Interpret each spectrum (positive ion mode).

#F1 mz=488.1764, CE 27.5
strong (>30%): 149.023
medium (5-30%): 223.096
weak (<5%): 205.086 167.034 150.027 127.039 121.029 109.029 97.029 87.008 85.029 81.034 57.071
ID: Likely formula C21H26O12 ([M+NH4]+, ion C21H30NO12+).
Possible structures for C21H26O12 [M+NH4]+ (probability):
- CCCCOC(=O)c1ccccc1C(=O)OC1OC(COC(=O)CC(=O)O)C(O)C(O)C1O (in silico) 0.17
- other 0.83
Annotated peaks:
- m/z 149.023 C8H5O3+
- m/z 223.096 C12H15O4+

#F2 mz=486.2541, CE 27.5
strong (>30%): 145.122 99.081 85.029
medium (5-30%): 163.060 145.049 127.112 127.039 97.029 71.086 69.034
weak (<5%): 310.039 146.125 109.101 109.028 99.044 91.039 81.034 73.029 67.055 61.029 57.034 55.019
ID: Likely formula C20H36O12 ([M+NH4]+, ion C20H40NO12+). Likely class: Fatty Acyls.
Annotated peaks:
- m/z 69.034 C4H5O+
- m/z 71.086 C5H11+
- m/z 81.034 C5H5O+
- m/z 85.029 C4H5O2+
- m/z 97.029 C5H5O2+
- m/z 99.081 C6H11O+
- m/z 127.039 C6H7O3+
- m/z 127.112 C8H15O+
- m/z 145.049 C6H9O4+
- m/z 145.122 C8H17O2+
- m/z 163.060 C6H11O5+

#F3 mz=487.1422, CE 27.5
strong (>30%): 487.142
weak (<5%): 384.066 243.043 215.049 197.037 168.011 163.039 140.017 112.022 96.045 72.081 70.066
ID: No confident match or formula.

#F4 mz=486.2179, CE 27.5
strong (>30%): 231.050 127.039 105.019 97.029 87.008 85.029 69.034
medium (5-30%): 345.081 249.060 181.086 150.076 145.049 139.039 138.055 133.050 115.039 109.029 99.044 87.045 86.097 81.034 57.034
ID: Likely formula C19H32O13 ([M+NH4]+, ion C19H36NO13+).
Annotated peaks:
- m/z 57.034 C3H5O+
- m/z 69.034 C4H5O+
- m/z 81.034 C5H5O+
- m/z 85.029 C4H5O2+
- m/z 87.008 C3H3O3+
- m/z 87.045 C4H7O2+
- m/z 97.029 C5H5O2+
- m/z 99.044 C5H7O2+
- m/z 105.019 C3H5O4+
- m/z 109.029 C6H5O2+
- m/z 115.039 C5H7O3+
- m/z 127.039 C6H7O3+
- m/z 133.050 C5H9O4+
- m/z 139.039 C7H7O3+
- m/z 145.049 C6H9O4+
- m/z 150.076 C5H12NO4+
- m/z 181.086 C10H13O3+
- m/z 231.050 C9H11O7+
- m/z 249.060 C9H13O8+

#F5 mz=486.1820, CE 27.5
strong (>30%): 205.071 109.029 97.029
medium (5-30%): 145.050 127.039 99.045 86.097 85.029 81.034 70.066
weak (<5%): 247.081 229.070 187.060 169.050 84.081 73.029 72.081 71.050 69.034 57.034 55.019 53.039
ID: Likely formula C18H28O14 ([M+NH4]+, ion C18H32NO14+).
Possible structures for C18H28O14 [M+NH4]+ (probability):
- CC(=O)OCC1OC(OC2(COC(C)=O)OC(CO)C(O)C2O)C(O)C(OC(C)=O)C1O 0.06
- CC(=O)OCC1OC(CO)(OC2OC(CO)C(O)C(OC(C)=O)C2O)C(O)C1OC(C)=O 0.05
- CC(=O)OCC1OC(OC2(CO)OC(COC(C)=O)C(OC(C)=O)C2O)C(O)C(O)C1O 0.04
- other 0.85
Annotated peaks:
- m/z 53.039 C4H5+
- m/z 69.034 C4H5O+
- m/z 81.034 C5H5O+
- m/z 85.029 C4H5O2+
- m/z 97.029 C5H5O2+
- m/z 99.045 C5H7O2+
- m/z 109.029 C6H5O2+
- m/z 127.039 C6H7O3+
- m/z 145.050 C6H9O4+
- m/z 205.071 C8H13O6+
- m/z 229.070 C10H13O6+

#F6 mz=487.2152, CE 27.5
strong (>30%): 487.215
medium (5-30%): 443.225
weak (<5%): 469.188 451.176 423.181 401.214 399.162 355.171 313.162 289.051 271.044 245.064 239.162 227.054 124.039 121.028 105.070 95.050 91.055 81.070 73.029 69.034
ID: Likely formula C21H36O11 ([M+Na]+, ion C21H36NaO11+).
Annotated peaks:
- m/z 81.070 C6H9+
- m/z 121.028 C7H5O2+
- m/z 227.054 C8H12NaO6+
- m/z 239.162 C12H24NaO3+
- m/z 245.064 C8H14NaO7+
- m/z 271.044 C9H12NaO8+
- m/z 313.162 C14H26NaO6+
- m/z 399.162 C17H28NaO9+ (C4H8O2 lost)
- m/z 401.214 C18H34NaO8+ (C3H2O3 lost)
- m/z 443.225 C20H36NaO9+ (CO2 lost)
- m/z 487.215 C21H36NaO11+ precursor

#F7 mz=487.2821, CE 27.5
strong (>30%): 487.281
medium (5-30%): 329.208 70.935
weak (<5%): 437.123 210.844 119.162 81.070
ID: Unassigned.

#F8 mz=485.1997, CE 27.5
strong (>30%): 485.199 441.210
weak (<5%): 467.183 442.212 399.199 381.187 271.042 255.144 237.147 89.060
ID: Likely formula C21H34O11 ([M+Na]+, ion C21H34NaO11+).
Annotated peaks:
- m/z 237.147 C12H22NaO3+
- m/z 271.042 C9H12NaO8+
- m/z 399.199 C18H32NaO8+ (C3H2O3 lost)
- m/z 441.210 C20H34NaO9+ (CO2 lost)
- m/z 485.199 C21H34NaO11+ precursor

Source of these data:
Species named by the depositors: Scutellaria barbata
MS platform: Q Exactive
Project: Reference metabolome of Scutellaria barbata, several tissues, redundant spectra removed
